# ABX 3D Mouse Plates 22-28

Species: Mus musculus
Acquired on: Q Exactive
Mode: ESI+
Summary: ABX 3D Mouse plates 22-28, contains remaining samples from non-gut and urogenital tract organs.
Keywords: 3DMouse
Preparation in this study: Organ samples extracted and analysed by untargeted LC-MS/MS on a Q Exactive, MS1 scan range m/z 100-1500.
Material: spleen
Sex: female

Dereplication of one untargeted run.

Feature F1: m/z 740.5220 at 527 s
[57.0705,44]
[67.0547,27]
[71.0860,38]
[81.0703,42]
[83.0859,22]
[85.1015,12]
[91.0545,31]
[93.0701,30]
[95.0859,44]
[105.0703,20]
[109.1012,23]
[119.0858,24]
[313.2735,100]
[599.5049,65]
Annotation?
[M+H]+ of PE 36:4, C41H74NO8P (rule-based lipid annotation). Only the total of carbons and double bonds is known.

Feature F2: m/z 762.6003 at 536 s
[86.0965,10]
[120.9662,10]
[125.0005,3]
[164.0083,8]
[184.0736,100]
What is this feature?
Fragments are those of a phosphatidylcholine. Mass fits PC 34:0, C42H84NO8P, as [M+H]+. Sum composition; the individual chains are not resolved.

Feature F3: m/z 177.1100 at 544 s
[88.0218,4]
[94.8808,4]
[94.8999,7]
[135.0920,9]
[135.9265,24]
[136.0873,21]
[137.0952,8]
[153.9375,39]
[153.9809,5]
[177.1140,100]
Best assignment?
Unknown.

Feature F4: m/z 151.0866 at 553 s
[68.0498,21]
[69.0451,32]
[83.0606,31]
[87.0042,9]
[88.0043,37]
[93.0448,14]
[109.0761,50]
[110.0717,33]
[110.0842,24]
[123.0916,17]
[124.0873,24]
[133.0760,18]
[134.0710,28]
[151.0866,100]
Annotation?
Likely formula C8H10N2O ([M+H]+, ion C8H11N2O+).
Chance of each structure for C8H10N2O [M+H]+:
  4`-Aminoacetanilide, CC(=O)Nc1ccc(N)cc1 27%
  3-Aminoacetanilide, CC(=O)Nc1cccc(N)c1 8%
  2-Acetyl-3,5-dimethylpyrazine, CC(=O)c1ncc(C)nc1C 5%
  2-Acetyl-3,6-dimethylpyrazine, CC(=O)c1nc(C)cnc1C 4%
  something else 56%

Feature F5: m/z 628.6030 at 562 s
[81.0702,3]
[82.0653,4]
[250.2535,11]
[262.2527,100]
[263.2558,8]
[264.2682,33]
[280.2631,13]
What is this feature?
Cer 42:3;O2, C42H79NO3, [M+H-H2O]+; ceramide by its class-specific fragments. Sum composition; the individual chains are not resolved.

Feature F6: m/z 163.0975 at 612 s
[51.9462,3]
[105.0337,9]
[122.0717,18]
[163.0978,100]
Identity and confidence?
Composition C8H11N4+; not identified further.

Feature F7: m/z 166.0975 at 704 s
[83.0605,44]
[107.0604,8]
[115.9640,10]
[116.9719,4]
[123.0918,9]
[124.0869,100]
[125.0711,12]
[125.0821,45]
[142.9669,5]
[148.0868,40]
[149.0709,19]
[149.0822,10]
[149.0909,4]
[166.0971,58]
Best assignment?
Likely formula C8H11N3O ([M+H]+, ion C8H12N3O+).

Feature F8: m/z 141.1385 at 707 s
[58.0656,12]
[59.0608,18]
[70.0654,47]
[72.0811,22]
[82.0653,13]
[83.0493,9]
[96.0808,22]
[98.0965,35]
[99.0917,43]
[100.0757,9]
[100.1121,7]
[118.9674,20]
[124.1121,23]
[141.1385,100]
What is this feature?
Likely formula C8H16N2 ([M+H]+, ion C8H17N2+).

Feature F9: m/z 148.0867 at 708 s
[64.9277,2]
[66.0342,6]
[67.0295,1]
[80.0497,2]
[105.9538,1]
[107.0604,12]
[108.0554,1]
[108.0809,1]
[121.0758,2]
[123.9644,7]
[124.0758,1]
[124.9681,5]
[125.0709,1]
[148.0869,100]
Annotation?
Composition C8H10N3+; not identified further.
